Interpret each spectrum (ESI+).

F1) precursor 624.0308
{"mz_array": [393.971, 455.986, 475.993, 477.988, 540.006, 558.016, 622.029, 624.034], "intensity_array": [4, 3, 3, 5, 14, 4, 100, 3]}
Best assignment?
No annotation. Retention time: 6.2 min.

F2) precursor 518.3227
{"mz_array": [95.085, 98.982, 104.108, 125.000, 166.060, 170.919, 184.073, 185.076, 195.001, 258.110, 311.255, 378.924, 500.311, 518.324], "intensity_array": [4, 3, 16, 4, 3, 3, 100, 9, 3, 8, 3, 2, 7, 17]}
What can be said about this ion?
[M+H]+ of LPC 18:3, C26H48NO7P (rule-based lipid annotation). Retention time: 8.1 min.
Fragment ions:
95.085 C7H11+
104.108 C5H14NO+
125.000 C2H6O4P+
184.073 C5H15NO4P+
500.311 C26H47NO6P+
518.324 C26H49NO7P+ (precursor)

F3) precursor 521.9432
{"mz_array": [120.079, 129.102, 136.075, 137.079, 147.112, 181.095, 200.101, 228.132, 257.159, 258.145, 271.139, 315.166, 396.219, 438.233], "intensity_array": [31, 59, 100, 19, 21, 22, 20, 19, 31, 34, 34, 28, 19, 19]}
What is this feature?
Unassigned. Retention time: 3.4 min.

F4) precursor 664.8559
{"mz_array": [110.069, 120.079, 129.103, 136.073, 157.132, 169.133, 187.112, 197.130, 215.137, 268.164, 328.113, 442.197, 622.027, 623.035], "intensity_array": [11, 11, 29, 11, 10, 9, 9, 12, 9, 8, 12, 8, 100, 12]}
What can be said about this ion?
Unknown. Retention time: 5.8 min.

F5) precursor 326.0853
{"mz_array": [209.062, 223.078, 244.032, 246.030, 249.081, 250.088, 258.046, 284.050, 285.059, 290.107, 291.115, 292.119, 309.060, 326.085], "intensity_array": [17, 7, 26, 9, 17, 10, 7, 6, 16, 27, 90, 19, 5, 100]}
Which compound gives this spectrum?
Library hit: Midazolam; C18H13ClFN3; [M+H]+; Cc1ncc2n1-c1ccc(Cl)cc1C(c1ccccc1F)=NC2. Retention time: 5.1 min.
Fragment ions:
244.032 C14H8ClFN+
249.081 C16H10FN2+
258.046 C15H10ClFN+
285.059 C16H11ClFN2+
290.107 C18H13FN3+
309.060 C18H11ClFN2+
326.085 C18H14ClFN3+ (precursor)

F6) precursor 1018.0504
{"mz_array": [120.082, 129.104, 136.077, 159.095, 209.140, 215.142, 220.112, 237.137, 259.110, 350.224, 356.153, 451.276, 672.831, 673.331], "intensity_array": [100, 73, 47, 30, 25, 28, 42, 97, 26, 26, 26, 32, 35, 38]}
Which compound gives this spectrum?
No annotation. Retention time: 6.6 min.

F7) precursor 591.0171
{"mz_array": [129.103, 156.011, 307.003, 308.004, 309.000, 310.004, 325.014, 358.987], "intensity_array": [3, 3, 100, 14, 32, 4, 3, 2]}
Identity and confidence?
Composition C20H18Cl2N8NaO4S2+; not identified further. Retention time: 3.6 min.

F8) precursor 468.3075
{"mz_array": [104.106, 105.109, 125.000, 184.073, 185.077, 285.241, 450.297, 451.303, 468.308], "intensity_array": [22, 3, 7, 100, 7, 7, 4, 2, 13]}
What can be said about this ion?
[M+H]+ of LPC 14:0, C22H46NO7P (rule-based lipid annotation). Branching and the place of the chain on the backbone are not determined. Retention time: 7.9 min.
Fragment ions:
104.106 C5H14NO+
125.000 C2H6O4P+
184.073 C5H15NO4P+
285.241 C17H33O3+
468.308 C22H47NO7P+ (precursor)

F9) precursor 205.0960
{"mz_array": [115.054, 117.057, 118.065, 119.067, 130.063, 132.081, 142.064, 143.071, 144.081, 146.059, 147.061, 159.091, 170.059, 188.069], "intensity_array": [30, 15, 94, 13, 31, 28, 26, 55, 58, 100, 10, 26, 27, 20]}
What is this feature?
[M+H]+ of C11H12N2O2. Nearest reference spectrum Tryptophan, NC(Cc1c[nH]c2ccccc12)C(=O)O; the fit is partial, so an isomer is as likely. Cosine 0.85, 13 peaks. Retention time: 0.8 min.
Fragment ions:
115.054 C9H7+
118.065 C8H8N+
132.081 C9H10N+
142.064 C10H8N+
144.081 C10H10N+
146.059 C9H8NO+
159.091 C10H11N2+
170.059 C11H8NO+
188.069 C11H10NO2+

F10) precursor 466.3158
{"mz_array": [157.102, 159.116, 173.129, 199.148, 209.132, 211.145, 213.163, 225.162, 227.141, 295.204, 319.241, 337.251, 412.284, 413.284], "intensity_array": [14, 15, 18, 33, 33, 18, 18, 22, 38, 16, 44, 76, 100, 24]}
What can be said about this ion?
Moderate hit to glycocholic acid, C1(O)CC2C(C(O)CC3CC(O)CCC32C)C2CCC(C(C)CCC(=O)NCC(=O)O)C12C; C26H43NO6 as [M+H]+. The formula is firmer than the structure. Ambiguous: glycohyocholic acid (CC(CCC(=O)NCC(=O)O)C1CCC2C3C(O)C(O)C4CC(O)CCC4(C)C3CCC12C) fits too. Retention time: 6.2 min.
Fragment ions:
157.102 C12H13+
159.116 C12H15+
199.148 C15H19+
209.132 C16H17+
213.163 C16H21+
225.162 C17H21+
227.141 C16H19O+
319.241 C24H31+
337.251 C24H33O+
412.284 C26H38NO3+

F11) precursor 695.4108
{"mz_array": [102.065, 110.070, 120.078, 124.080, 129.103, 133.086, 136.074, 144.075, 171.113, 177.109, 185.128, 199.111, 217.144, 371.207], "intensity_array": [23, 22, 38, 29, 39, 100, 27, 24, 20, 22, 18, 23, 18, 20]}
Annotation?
Unassigned. Retention time: 5.8 min.

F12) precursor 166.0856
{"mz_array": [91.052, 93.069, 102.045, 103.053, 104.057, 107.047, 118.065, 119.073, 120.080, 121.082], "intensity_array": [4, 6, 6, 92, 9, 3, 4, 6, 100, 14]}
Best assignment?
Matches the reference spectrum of Phenylalanine. Formula C9H11NO2, ion [M+H]+, structure NC(Cc1ccccc1)C(=O)O. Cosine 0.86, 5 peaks. Retention time: 0.6 min.
Fragment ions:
93.069 C7H9+
103.053 C8H7+
118.065 C8H8N+

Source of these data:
Species: Homo sapiens
Mass spectrometer: maXis
Study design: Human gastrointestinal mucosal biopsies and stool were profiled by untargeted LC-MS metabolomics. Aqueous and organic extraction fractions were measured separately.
Method: aqueous extract, maXis
Material: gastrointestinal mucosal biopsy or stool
Study: Human dataset
